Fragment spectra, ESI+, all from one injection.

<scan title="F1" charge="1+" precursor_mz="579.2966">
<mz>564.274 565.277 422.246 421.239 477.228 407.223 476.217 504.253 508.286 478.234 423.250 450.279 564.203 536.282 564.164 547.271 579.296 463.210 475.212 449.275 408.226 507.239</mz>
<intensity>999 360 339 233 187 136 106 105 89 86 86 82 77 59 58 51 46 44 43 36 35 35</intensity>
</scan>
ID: Ion C35H39N4O4+, likely [M+H]+ of C35H38N4O4; structure open. tR 22.5 min.
Structure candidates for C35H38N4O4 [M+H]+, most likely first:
- CCC1=C(C)C2=NC1=CC1=C(C)C3=C(O)CC(=C4NC(=C(C)C5=NC(=C2)C(C(C)=O)=C5C)C(C)C4CCC(=O)OC)C3=N1: 0.12
- CCC(O)=C1C2=NC(=C1C)C=C1NC(=C3CC(=O)C4=C(C)C(=CC5=NC(=C2)C(C)=C5CC)N=C34)C(CCC(=O)OC)C1C: 0.06
- none of these: 0.82
Peaks:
- 407.223 C27H27N4+
- 421.239 C28H29N4+
- 450.279 C32H36NO+
- 475.212 C30H27N4O2+
- 477.228 C30H29N4O2+
- 504.253 C34H34NO3+
- 508.286 C34H38NO3+
- 547.271 C34H35N4O3+
- 564.274 C34H36N4O4+•
- 579.296 C35H39N4O4+ (precursor)

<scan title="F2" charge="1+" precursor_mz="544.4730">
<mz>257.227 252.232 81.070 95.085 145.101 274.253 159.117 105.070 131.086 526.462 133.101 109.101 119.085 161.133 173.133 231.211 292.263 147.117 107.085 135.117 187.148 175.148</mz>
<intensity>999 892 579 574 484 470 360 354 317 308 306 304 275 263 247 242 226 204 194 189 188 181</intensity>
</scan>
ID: The ion is C35H62NO3+. tR 22.8 min.
Peaks:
- 81.070 C6H9+
- 95.085 C7H11+
- 105.070 C8H9+
- 107.085 C8H11+
- 109.101 C8H13+
- 119.085 C9H11+
- 131.086 C10H11+
- 133.101 C10H13+
- 135.117 C10H15+
- 145.101 C11H13+
- 147.117 C11H15+
- 159.117 C12H15+
- 161.133 C12H17+
- 173.133 C13H17+
- 175.148 C13H19+
- 187.148 C14H19+
- 231.211 C17H27+
- 252.232 C16H30NO+
- 257.227 C19H29+
- 274.253 C19H32N+
- 292.263 C19H34NO+
- 526.462 C35H60NO2+

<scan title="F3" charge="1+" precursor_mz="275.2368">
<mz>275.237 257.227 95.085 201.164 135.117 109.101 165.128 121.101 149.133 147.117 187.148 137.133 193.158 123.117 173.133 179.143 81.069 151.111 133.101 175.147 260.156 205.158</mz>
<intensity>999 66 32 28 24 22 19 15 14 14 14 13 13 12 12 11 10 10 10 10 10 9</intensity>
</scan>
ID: The ion is C19H31O+. tR 21.0 min.
Peaks:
- 81.069 C6H9+
- 95.085 C7H11+
- 109.101 C8H13+
- 121.101 C9H13+
- 123.117 C9H15+
- 133.101 C10H13+
- 135.117 C10H15+
- 137.133 C10H17+
- 147.117 C11H15+
- 149.133 C11H17+
- 151.111 C10H15O+
- 165.128 C11H17O+
- 173.133 C13H17+
- 175.147 C13H19+
- 179.143 C12H19O+
- 187.148 C14H19+
- 193.158 C13H21O+
- 201.164 C15H21+
- 205.158 C14H21O+
- 257.227 C19H29+
- 275.237 C19H31O+ (precursor)

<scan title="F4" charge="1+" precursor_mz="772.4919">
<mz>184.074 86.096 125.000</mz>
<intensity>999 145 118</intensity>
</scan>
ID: Lipid: PC 36:9 (C44H70NO8P, [M+H]+). Only the total of carbons and double bonds is known. tR 21.0 min.
Peaks:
- 86.096 C5H12N+
- 125.000 C2H6O4P+
- 184.074 C5H15NO4P+

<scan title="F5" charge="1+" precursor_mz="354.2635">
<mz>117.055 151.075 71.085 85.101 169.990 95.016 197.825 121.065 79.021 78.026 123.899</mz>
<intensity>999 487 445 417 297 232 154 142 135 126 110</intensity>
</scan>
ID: Ion C20H36NO4+, likely [M+NH4]+ of C20H32O4; structure open. tR 20.6 min.
Peaks:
- 71.085 C5H11+
- 85.101 C6H13+
- 117.055 C5H9O3+
- 121.065 C8H9O+
- 151.075 C9H11O2+

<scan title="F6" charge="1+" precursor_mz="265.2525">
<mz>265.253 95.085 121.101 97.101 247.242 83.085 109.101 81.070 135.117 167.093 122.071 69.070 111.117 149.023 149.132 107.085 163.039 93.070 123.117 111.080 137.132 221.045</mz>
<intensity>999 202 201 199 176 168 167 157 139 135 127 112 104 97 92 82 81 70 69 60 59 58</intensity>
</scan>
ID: The ion is C18H33O+. tR 21.8 min.
Peaks:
- 69.070 C5H9+
- 81.070 C6H9+
- 83.085 C6H11+
- 93.070 C7H9+
- 95.085 C7H11+
- 97.101 C7H13+
- 107.085 C8H11+
- 109.101 C8H13+
- 111.080 C7H11O+
- 111.117 C8H15+
- 121.101 C9H13+
- 123.117 C9H15+
- 135.117 C10H15+
- 137.132 C10H17+
- 149.132 C11H17+
- 247.242 C18H31+
- 265.253 C18H33O+ (precursor)

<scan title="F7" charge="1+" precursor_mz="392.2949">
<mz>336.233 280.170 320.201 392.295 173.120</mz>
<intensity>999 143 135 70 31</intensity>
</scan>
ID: Ion C27H38NO+, likely [M+H]+ of C27H37NO; structure open. tR 22.3 min.
Peaks:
- 280.170 C19H22NO+
- 320.201 C22H26NO+
- 336.233 C23H30NO+
- 392.295 C27H38NO+ (precursor)

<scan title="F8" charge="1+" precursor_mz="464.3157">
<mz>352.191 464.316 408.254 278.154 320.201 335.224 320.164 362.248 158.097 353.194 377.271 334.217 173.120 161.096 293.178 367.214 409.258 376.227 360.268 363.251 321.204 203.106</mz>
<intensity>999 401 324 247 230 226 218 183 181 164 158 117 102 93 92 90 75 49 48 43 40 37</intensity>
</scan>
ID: The ion is C30H42NO3+. tR 21.2 min.
Peaks:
- 158.097 C11H12N+
- 161.096 C11H13O+
- 173.120 C12H15N+•
- 278.154 C19H20NO+
- 320.164 C21H22NO2+
- 320.201 C22H26NO+
- 334.217 C23H28NO+
- 335.224 C23H29NO+•
- 352.191 C22H26NO3+
- 360.268 C26H34N+
- 362.248 C25H32NO+
- 376.227 C25H30NO2+
- 377.271 C26H35NO+•
- 408.254 C26H34NO3+
- 464.316 C30H42NO3+ (precursor)

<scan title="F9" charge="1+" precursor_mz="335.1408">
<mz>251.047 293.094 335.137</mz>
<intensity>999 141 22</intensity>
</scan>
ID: Ion C18H24O4P+, likely [M+H]+ of C18H23O4P; structure open. tR 21.1 min.
Structure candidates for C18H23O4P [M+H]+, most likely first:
- bis(2-propan-2-ylphenyl) hydrogen phosphate, CC(C)c1ccccc1OP(=O)(O)Oc1ccccc1C(C)C: 0.06
- bis(4-propan-2-ylphenyl) hydrogen phosphate, CC(C)c1ccc(OP(=O)(O)Oc2ccc(C(C)C)cc2)cc1: 0.06
- bis(3-propan-2-ylphenyl) hydrogen phosphate, CC(C)c1cccc(OP(=O)(O)Oc2cccc(C(C)C)c2)c1: 0.06
- none of these: 0.82
Peaks:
- 251.047 C12H12O4P+
- 293.094 C15H18O4P+
- 335.137 C18H24O4P+ (precursor)

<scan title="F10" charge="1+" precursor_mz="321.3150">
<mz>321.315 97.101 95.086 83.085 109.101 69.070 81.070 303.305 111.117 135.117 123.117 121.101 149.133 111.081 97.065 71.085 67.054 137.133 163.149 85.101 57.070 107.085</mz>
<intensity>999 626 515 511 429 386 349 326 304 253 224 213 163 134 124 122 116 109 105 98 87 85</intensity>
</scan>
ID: The ion is C22H41O+. tR 22.2 min.
Peaks:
- 57.070 C4H9+
- 67.054 C5H7+
- 69.070 C5H9+
- 71.085 C5H11+
- 81.070 C6H9+
- 83.085 C6H11+
- 85.101 C6H13+
- 95.086 C7H11+
- 97.065 C6H9O+
- 97.101 C7H13+
- 107.085 C8H11+
- 109.101 C8H13+
- 111.081 C7H11O+
- 111.117 C8H15+
- 121.101 C9H13+
- 123.117 C9H15+
- 135.117 C10H15+
- 137.133 C10H17+
- 149.133 C11H17+
- 163.149 C12H19+
- 303.305 C22H39+
- 321.315 C22H41O+ (precursor)

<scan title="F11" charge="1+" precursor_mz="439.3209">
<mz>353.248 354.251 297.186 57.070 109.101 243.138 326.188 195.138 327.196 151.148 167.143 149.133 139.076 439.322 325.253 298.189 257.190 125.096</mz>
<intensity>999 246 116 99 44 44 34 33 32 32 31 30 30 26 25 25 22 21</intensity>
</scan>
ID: The ion is C29H43O3+. tR 21.1 min.
Peaks:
- 57.070 C4H9+
- 109.101 C8H13+
- 243.138 C16H19O2+
- 297.186 C20H25O2+
- 353.248 C24H33O2+
- 439.322 C29H43O3+ (precursor)

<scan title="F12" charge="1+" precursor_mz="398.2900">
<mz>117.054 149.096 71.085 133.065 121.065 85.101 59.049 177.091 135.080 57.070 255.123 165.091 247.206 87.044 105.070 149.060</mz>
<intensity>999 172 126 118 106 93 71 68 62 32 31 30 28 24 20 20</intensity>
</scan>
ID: The ion is C22H40NO5+. Class: Phenol ethers. tR 20.5 min.
Peaks:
- 59.049 C3H7O+
- 71.085 C5H11+
- 85.101 C6H13+
- 117.054 C5H9O3+
- 121.065 C8H9O+
- 133.065 C9H9O+
- 135.080 C9H11O+
- 149.096 C10H13O+
- 177.091 C11H13O2+

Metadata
Source given for the study: environmental samples
Mass spectrometer: Q Exactive
Preparation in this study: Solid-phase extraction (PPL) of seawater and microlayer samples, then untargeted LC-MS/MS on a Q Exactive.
Sample: material: total organic matter; extract: solid-phase extraction (PPL); setting: seaspray mesocosm
Data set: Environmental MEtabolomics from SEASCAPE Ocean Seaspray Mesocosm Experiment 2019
